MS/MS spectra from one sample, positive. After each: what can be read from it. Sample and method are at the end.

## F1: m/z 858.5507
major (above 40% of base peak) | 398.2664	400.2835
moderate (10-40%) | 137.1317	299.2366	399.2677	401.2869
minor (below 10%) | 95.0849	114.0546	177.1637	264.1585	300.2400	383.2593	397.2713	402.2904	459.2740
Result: Not annotated. RT 12.8 min.

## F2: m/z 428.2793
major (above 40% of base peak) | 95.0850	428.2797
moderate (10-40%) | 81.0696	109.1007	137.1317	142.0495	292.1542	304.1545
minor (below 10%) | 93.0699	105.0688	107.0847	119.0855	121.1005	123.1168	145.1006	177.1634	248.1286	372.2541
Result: Composition C26H38NO4+; not identified further. Likely class: Prenol lipids. RT 12.6 min.
Assigned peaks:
  81.0696 C6H9+
  93.0699 C7H9+
  95.0850 C7H11+
  105.0688 C8H9+
  107.0847 C8H11+
  109.1007 C8H13+
  119.0855 C9H11+
  121.1005 C9H13+
  123.1168 C9H15+
  142.0495 C6H8NO3+
  145.1006 C11H13+
  177.1634 C13H21+
  248.1286 C14H18NO3+
  292.1542 C16H22NO4+
  304.1545 C17H22NO4+
  372.2541 C23H34NO3+ (loss of C3H4O)
  428.2797 C26H38NO4+ (precursor)

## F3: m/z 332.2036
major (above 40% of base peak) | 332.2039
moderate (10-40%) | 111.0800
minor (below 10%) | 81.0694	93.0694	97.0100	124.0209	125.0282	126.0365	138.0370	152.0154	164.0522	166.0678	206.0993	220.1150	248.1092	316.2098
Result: Ion formula probably C20H30NOS+. RT 13.4 min.
Assigned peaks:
  81.0694 C6H9+
  93.0694 C7H9+
  97.0100 C5H5S+
  111.0800 C7H11O+
  124.0209 C6H6NS+
  126.0365 C6H8NS+
  138.0370 C7H8NS+
  152.0154 C7H6NOS+
  164.0522 C9H10NS+
  166.0678 C9H12NS+
  206.0993 C12H16NS+
  220.1150 C13H18NS+
  248.1092 C14H18NOS+ (loss of C6H12)
  332.2039 C20H30NOS+ (precursor)

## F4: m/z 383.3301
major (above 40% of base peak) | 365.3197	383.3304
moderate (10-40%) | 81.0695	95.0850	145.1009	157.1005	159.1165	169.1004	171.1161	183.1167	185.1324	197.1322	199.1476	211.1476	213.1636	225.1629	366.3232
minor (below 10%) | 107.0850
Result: Composition C27H43O+; not identified further. Likely class: Steroids and steroid derivatives. RT 13.3 min.
Assigned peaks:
  81.0695 C6H9+
  95.0850 C7H11+
  107.0850 C8H11+
  145.1009 C11H13+
  157.1005 C12H13+
  159.1165 C12H15+
  169.1004 C13H13+
  171.1161 C13H15+
  183.1167 C14H15+
  185.1324 C14H17+
  197.1322 C15H17+
  199.1476 C15H19+
  211.1476 C16H19+
  213.1636 C16H21+
  225.1629 C17H21+
  365.3197 C27H41+ (loss of H2O)
  383.3304 C27H43O+ (precursor)

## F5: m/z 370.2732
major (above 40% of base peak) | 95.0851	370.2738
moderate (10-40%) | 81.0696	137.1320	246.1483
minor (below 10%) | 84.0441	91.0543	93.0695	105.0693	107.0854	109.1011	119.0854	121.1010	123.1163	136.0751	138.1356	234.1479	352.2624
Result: Composition C24H36NO2+; not identified further. RT 12.8 min.
Assigned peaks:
  81.0696 C6H9+
  84.0441 C4H6NO+
  91.0543 C7H7+
  93.0695 C7H9+
  95.0851 C7H11+
  105.0693 C8H9+
  107.0854 C8H11+
  109.1011 C8H13+
  119.0854 C9H11+
  121.1010 C9H13+
  123.1163 C9H15+
  136.0751 C8H10NO+
  234.1479 C14H20NO2+
  246.1483 C15H20NO2+
  352.2624 C24H34NO+ (loss of H2O)
  370.2738 C24H36NO2+ (precursor)

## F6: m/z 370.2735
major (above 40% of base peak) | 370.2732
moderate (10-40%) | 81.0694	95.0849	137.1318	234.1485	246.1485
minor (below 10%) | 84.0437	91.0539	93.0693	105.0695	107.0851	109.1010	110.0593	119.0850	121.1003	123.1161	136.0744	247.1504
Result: Composition C24H36NO2+; not identified further. RT 12.8 min.
Assigned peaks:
  81.0694 C6H9+
  84.0437 C4H6NO+
  91.0539 C7H7+
  93.0693 C7H9+
  95.0849 C7H11+
  105.0695 C8H9+
  107.0851 C8H11+
  109.1010 C8H13+
  110.0593 C6H8NO+
  119.0850 C9H11+
  121.1003 C9H13+
  123.1161 C9H15+
  136.0744 C8H10NO+
  234.1485 C14H20NO2+
  246.1485 C15H20NO2+
  370.2732 C24H36NO2+ (precursor)

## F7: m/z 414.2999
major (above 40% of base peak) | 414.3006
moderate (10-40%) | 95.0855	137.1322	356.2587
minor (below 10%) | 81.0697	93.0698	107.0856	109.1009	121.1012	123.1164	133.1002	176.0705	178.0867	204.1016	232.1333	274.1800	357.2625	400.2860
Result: Composition C26H40NO3+; not identified further. RT 12.6 min.
Assigned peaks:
  81.0697 C6H9+
  93.0698 C7H9+
  95.0855 C7H11+
  107.0856 C8H11+
  109.1009 C8H13+
  121.1012 C9H13+
  123.1164 C9H15+
  133.1002 C10H13+
  176.0705 C10H10NO2+
  178.0867 C10H12NO2+
  204.1016 C12H14NO2+
  232.1333 C14H18NO2+
  274.1800 C17H24NO2+
  356.2587 C23H34NO2+ (loss of C3H6O)
  400.2860 C25H38NO3+ (loss of CH2)
  414.3006 C26H40NO3+ (precursor)

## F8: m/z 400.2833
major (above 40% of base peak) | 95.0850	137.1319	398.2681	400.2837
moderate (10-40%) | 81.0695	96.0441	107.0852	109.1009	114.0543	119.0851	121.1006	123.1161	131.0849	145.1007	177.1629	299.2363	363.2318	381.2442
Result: Ion formula probably C25H38NO3+. RT 13.4 min.
Assigned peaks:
  81.0695 C6H9+
  95.0850 C7H11+
  96.0441 C5H6NO+
  107.0852 C8H11+
  109.1009 C8H13+
  114.0543 C5H8NO2+
  119.0851 C9H11+
  121.1006 C9H13+
  123.1161 C9H15+
  131.0849 C10H11+
  145.1007 C11H13+
  177.1629 C13H21+
  299.2363 C21H31O+
  400.2837 C25H38NO3+ (precursor)

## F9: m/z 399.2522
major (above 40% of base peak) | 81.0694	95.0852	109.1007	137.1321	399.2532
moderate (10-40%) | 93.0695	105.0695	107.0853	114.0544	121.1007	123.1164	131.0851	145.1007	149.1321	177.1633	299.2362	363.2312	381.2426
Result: Composition C25H35O4+; not identified further. Likely class: Prenol lipids. RT 13.3 min.
Assigned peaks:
  81.0694 C6H9+
  93.0695 C7H9+
  95.0852 C7H11+
  105.0695 C8H9+
  107.0853 C8H11+
  109.1007 C8H13+
  121.1007 C9H13+
  123.1164 C9H15+
  131.0851 C10H11+
  145.1007 C11H13+
  149.1321 C11H17+
  177.1633 C13H21+
  299.2362 C21H31O+
  363.2312 C25H31O2+ (loss of 2 H2O)
  381.2426 C25H33O3+ (loss of H2O)
  399.2532 C25H35O4+ (precursor)

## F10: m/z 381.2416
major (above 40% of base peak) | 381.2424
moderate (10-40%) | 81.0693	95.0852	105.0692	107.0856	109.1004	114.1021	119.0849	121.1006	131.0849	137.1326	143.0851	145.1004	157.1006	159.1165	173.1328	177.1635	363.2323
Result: Composition C25H33O3+; not identified further. RT 13.0 min.
Assigned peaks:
  81.0693 C6H9+
  95.0852 C7H11+
  105.0692 C8H9+
  107.0856 C8H11+
  109.1004 C8H13+
  119.0849 C9H11+
  121.1006 C9H13+
  131.0849 C10H11+
  143.0851 C11H11+
  145.1004 C11H13+
  157.1006 C12H13+
  159.1165 C12H15+
  173.1328 C13H17+
  177.1635 C13H21+
  363.2323 C25H31O2+ (loss of H2O)
  381.2424 C25H33O3+ (precursor)

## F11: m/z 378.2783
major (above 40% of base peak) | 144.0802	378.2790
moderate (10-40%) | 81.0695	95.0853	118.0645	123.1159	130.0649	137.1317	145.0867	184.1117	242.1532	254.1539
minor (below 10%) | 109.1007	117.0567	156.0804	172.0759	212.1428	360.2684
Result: C26H36NO+; most likely C26H35NO as [M+H]+. No structure assigned. RT 13.6 min.
Assigned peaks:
  81.0695 C6H9+
  95.0853 C7H11+
  109.1007 C8H13+
  118.0645 C8H8N+
  123.1159 C9H15+
  130.0649 C9H8N+
  144.0802 C10H10N+
  156.0804 C11H10N+
  172.0759 C11H10NO+
  184.1117 C13H14N+
  212.1428 C15H18N+
  242.1532 C16H20NO+
  254.1539 C17H20NO+
  360.2684 C26H34N+ (loss of H2O)
  378.2790 C26H36NO+ (precursor)

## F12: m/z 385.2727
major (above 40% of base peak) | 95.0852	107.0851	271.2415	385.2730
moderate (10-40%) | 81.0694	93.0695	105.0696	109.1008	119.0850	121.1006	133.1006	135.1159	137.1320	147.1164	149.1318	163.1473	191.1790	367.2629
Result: Composition C25H37O3+; not identified further. Likely class: Prenol lipids. RT 13.7 min.
Assigned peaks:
  81.0694 C6H9+
  93.0695 C7H9+
  95.0852 C7H11+
  105.0696 C8H9+
  107.0851 C8H11+
  109.1008 C8H13+
  119.0850 C9H11+
  121.1006 C9H13+
  133.1006 C10H13+
  135.1159 C10H15+
  147.1164 C11H15+
  149.1318 C11H17+
  163.1473 C12H19+
  191.1790 C14H23+
  271.2415 C20H31+
  367.2629 C25H35O2+ (loss of H2O)
  385.2730 C25H37O3+ (precursor)

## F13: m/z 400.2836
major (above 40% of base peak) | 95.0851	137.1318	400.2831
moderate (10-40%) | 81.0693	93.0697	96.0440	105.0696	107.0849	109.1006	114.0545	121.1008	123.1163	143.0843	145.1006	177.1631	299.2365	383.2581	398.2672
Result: Ion formula probably C25H38NO3+. RT 12.8 min.
Assigned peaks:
  81.0693 C6H9+
  93.0697 C7H9+
  95.0851 C7H11+
  96.0440 C5H6NO+
  105.0696 C8H9+
  107.0849 C8H11+
  109.1006 C8H13+
  114.0545 C5H8NO2+
  121.1008 C9H13+
  123.1163 C9H15+
  143.0843 C11H11+
  145.1006 C11H13+
  177.1631 C13H21+
  299.2365 C21H31O+
  383.2581 C25H35O3+ (loss of NH3)
  400.2831 C25H38NO3+ (precursor)

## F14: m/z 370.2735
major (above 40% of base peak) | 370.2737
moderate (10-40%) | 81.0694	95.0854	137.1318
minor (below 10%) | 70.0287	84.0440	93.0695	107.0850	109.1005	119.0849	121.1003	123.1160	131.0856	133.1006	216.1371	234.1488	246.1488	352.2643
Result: Composition C24H36NO2+; not identified further. RT 12.9 min.
Assigned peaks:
  70.0287 C3H4NO+
  81.0694 C6H9+
  84.0440 C4H6NO+
  93.0695 C7H9+
  95.0854 C7H11+
  107.0850 C8H11+
  109.1005 C8H13+
  119.0849 C9H11+
  121.1003 C9H13+
  123.1160 C9H15+
  131.0856 C10H11+
  133.1006 C10H13+
  216.1371 C14H18NO+
  234.1488 C14H20NO2+
  246.1488 C15H20NO2+
  352.2643 C24H34NO+ (loss of H2O)

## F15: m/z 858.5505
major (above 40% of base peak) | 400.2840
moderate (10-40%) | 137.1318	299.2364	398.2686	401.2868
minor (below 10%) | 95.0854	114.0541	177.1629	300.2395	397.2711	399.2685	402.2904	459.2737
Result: Not annotated. RT 12.7 min.

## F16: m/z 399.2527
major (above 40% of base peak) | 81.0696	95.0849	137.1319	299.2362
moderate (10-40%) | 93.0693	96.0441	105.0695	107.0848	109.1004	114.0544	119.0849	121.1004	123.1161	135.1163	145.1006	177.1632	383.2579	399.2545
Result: Composition C25H35O4+; not identified further. Likely class: Prenol lipids. RT 12.8 min.
Candidates, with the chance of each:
  manoalide, CC(=CCCC1=CCC(C2=CC(=O)OC2O)OC1O)CCC1=C(C)CCCC1(C)C as [M+H-H2O]+ 17%
  CC(=CCCC(C=O)=CCC(O)C1=CC(=O)OC1O)CCC1=C(C)CCCC1(C)C as [M+H-H2O]+ 4%
  CC(=CCCC1=CCC2OC1OC1OC(=O)C=C21)CCC1=C(C)CCCC1(C)C as [M+H]+ 4%
  CC(C)=CCCC(C)=CCCC(C)=CCCC1=CCC2OC1OC1OC(=O)C=C21 as [M+H]+ 3%
  not listed 72%
Assigned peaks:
  81.0696 C6H9+
  93.0693 C7H9+
  95.0849 C7H11+
  105.0695 C8H9+
  107.0848 C8H11+
  109.1004 C8H13+
  119.0849 C9H11+
  121.1004 C9H13+
  123.1161 C9H15+
  135.1163 C10H15+
  145.1006 C11H13+
  177.1632 C13H21+
  299.2362 C21H31O+
  399.2545 C25H35O4+ (precursor)

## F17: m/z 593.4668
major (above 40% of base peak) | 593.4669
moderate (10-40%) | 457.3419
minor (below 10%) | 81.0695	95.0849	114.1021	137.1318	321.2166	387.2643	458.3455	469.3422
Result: No annotation. RT 13.5 min.

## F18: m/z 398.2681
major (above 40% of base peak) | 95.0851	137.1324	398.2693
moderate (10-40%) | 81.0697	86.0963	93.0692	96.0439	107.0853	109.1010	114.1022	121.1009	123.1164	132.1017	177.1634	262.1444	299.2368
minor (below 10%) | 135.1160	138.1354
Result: C25H36NO3+; most likely C25H35NO3 as [M+H]+. No structure assigned. Likely class: Prenol lipids. RT 13.6 min.
Assigned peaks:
  81.0697 C6H9+
  86.0963 C5H12N+
  93.0692 C7H9+
  95.0851 C7H11+
  96.0439 C5H6NO+
  107.0853 C8H11+
  109.1010 C8H13+
  121.1009 C9H13+
  123.1164 C9H15+
  132.1017 C6H14NO2+
  135.1160 C10H15+
  177.1634 C13H21+
  262.1444 C15H20NO3+
  299.2368 C21H31O+ (loss of C4H5NO2)
  398.2693 C25H36NO3+ (precursor)

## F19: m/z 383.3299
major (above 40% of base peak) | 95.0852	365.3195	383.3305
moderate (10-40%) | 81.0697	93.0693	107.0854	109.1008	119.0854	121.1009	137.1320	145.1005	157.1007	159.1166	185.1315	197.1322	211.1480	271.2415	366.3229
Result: Composition C27H43O+; not identified further. Likely class: Steroids and steroid derivatives. RT 13.4 min.
Assigned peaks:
  81.0697 C6H9+
  93.0693 C7H9+
  95.0852 C7H11+
  107.0854 C8H11+
  109.1008 C8H13+
  119.0854 C9H11+
  121.1009 C9H13+
  145.1005 C11H13+
  157.1007 C12H13+
  159.1166 C12H15+
  185.1315 C14H17+
  197.1322 C15H17+
  211.1480 C16H19+
  271.2415 C20H31+
  365.3195 C27H41+ (loss of H2O)
  383.3305 C27H43O+ (precursor)

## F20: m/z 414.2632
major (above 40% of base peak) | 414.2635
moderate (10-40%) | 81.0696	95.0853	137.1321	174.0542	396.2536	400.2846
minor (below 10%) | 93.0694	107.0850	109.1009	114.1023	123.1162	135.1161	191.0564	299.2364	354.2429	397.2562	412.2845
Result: Composition C25H36NO4+; not identified further. RT 13.1 min.
Assigned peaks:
  81.0696 C6H9+
  93.0694 C7H9+
  95.0853 C7H11+
  107.0850 C8H11+
  109.1009 C8H13+
  123.1162 C9H15+
  135.1161 C10H15+
  174.0542 C10H8NO2+
  299.2364 C21H31O+
  354.2429 C23H32NO2+ (loss of C2H4O2)
  396.2536 C25H34NO3+ (loss of H2O)
  414.2635 C25H36NO4+ (precursor)

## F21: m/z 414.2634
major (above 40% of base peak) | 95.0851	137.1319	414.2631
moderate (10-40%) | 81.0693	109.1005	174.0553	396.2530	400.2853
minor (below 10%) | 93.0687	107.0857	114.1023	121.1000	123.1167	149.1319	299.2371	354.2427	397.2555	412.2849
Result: Composition C25H36NO4+; not identified further. RT 13.1 min.
Assigned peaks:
  81.0693 C6H9+
  93.0687 C7H9+
  95.0851 C7H11+
  107.0857 C8H11+
  109.1005 C8H13+
  121.1000 C9H13+
  123.1167 C9H15+
  149.1319 C11H17+
  174.0553 C10H8NO2+
  299.2371 C21H31O+
  354.2427 C23H32NO2+ (loss of C2H4O2)
  396.2530 C25H34NO3+ (loss of H2O)
  414.2631 C25H36NO4+ (precursor)

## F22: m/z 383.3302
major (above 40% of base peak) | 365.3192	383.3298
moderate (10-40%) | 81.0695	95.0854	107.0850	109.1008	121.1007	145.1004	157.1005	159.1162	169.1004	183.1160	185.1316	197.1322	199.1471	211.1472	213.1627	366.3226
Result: Composition C27H43O+; not identified further. Likely class: Steroids and steroid derivatives. RT 13.4 min.
Assigned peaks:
  81.0695 C6H9+
  95.0854 C7H11+
  107.0850 C8H11+
  109.1008 C8H13+
  121.1007 C9H13+
  145.1004 C11H13+
  157.1005 C12H13+
  159.1162 C12H15+
  169.1004 C13H13+
  183.1160 C14H15+
  185.1316 C14H17+
  197.1322 C15H17+
  199.1471 C15H19+
  211.1472 C16H19+
  213.1627 C16H21+
  365.3192 C27H41+ (loss of H2O)
  383.3298 C27H43O+ (precursor)

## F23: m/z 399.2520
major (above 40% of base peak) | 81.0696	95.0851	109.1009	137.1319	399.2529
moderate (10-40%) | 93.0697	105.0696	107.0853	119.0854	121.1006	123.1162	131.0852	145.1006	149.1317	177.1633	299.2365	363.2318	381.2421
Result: Composition C25H35O4+; not identified further. Likely class: Prenol lipids. RT 13.3 min.
Assigned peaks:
  81.0696 C6H9+
  93.0697 C7H9+
  95.0851 C7H11+
  105.0696 C8H9+
  107.0853 C8H11+
  109.1009 C8H13+
  119.0854 C9H11+
  121.1006 C9H13+
  123.1162 C9H15+
  131.0852 C10H11+
  145.1006 C11H13+
  149.1317 C11H17+
  177.1633 C13H21+
  299.2365 C21H31O+
  363.2318 C25H31O2+ (loss of 2 H2O)
  381.2421 C25H33O3+ (loss of H2O)
  399.2529 C25H35O4+ (precursor)

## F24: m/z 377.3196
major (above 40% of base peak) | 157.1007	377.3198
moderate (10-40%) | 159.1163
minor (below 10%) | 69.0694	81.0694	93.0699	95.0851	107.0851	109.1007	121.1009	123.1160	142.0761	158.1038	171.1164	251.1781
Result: Composition C28H41+; not identified further. RT 13.4 min.
Assigned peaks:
  69.0694 C5H9+
  81.0694 C6H9+
  93.0699 C7H9+
  95.0851 C7H11+
  107.0851 C8H11+
  109.1007 C8H13+
  121.1009 C9H13+
  123.1160 C9H15+
  157.1007 C12H13+
  159.1163 C12H15+
  171.1164 C13H15+
  251.1781 C19H23+
  377.3198 C28H41+ (precursor)

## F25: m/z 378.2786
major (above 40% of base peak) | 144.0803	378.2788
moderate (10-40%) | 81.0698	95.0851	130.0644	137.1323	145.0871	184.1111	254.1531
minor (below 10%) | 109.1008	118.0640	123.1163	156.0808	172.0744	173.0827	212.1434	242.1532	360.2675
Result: C26H36NO+; most likely C26H35NO as [M+H]+. No structure assigned. RT 13.7 min.
Assigned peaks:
  81.0698 C6H9+
  95.0851 C7H11+
  109.1008 C8H13+
  118.0640 C8H8N+
  123.1163 C9H15+
  130.0644 C9H8N+
  144.0803 C10H10N+
  156.0808 C11H10N+
  172.0744 C11H10NO+
  184.1111 C13H14N+
  212.1434 C15H18N+
  242.1532 C16H20NO+
  254.1531 C17H20NO+
  360.2675 C26H34N+ (loss of H2O)
  378.2788 C26H36NO+ (precursor)

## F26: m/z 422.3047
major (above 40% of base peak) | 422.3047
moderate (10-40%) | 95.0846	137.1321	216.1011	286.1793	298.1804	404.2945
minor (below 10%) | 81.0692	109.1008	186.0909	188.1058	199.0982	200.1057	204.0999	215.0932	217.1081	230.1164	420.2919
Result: Ion formula probably C28H40NO2+. RT 13.5 min.
Assigned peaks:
  81.0692 C6H9+
  95.0846 C7H11+
  109.1008 C8H13+
  186.0909 C12H12NO+
  188.1058 C12H14NO+
  200.1057 C13H14NO+
  216.1011 C13H14NO2+
  230.1164 C14H16NO2+
  286.1793 C18H24NO2+
  298.1804 C19H24NO2+
  404.2945 C28H38NO+ (loss of H2O)
  422.3047 C28H40NO2+ (precursor)

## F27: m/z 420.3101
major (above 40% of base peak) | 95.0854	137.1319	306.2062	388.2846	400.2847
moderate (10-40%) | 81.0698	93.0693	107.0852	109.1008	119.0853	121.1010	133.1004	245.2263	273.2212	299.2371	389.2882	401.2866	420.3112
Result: Composition C25H42NO4+; not identified further. RT 13.1 min.
Assigned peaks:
  81.0698 C6H9+
  93.0693 C7H9+
  95.0854 C7H11+
  107.0852 C8H11+
  109.1008 C8H13+
  119.0853 C9H11+
  121.1010 C9H13+
  133.1004 C10H13+
  245.2263 C18H29+
  273.2212 C19H29O+
  299.2371 C21H31O+
  306.2062 C18H28NO3+
  388.2846 C24H38NO3+ (loss of CH4O)
  420.3112 C25H42NO4+ (precursor)

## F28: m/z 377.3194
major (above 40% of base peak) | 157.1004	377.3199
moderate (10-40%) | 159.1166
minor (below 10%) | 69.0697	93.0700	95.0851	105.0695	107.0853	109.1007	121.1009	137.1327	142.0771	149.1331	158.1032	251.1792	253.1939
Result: Composition C28H41+; not identified further. RT 13.5 min.
Assigned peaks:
  69.0697 C5H9+
  93.0700 C7H9+
  95.0851 C7H11+
  105.0695 C8H9+
  107.0853 C8H11+
  109.1007 C8H13+
  121.1009 C9H13+
  149.1331 C11H17+
  157.1004 C12H13+
  159.1166 C12H15+
  251.1792 C19H23+
  253.1939 C19H25+
  377.3199 C28H41+ (precursor)

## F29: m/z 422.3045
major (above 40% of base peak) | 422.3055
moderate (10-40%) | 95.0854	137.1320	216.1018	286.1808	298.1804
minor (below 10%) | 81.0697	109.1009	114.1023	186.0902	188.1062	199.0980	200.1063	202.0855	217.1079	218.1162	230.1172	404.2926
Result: Ion formula probably C28H40NO2+. RT 13.6 min.
Assigned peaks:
  81.0697 C6H9+
  95.0854 C7H11+
  109.1009 C8H13+
  186.0902 C12H12NO+
  188.1062 C12H14NO+
  200.1063 C13H14NO+
  202.0855 C12H12NO2+
  216.1018 C13H14NO2+
  218.1162 C13H16NO2+
  230.1172 C14H16NO2+
  286.1808 C18H24NO2+
  298.1804 C19H24NO2+
  404.2926 C28H38NO+ (loss of H2O)
  422.3055 C28H40NO2+ (precursor)

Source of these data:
Sample origin: Dictyonella (sponge)
Preparation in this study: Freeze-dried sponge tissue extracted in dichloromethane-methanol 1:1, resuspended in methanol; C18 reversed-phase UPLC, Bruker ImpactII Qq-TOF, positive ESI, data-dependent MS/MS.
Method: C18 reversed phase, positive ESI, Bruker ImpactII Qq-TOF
Setting: Solomon Islands
Extract: dichloromethane-methanol (1:1)
Material: frozen sponge tissue
Dataset: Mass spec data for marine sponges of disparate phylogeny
Keywords: Marine sponge, Natural products
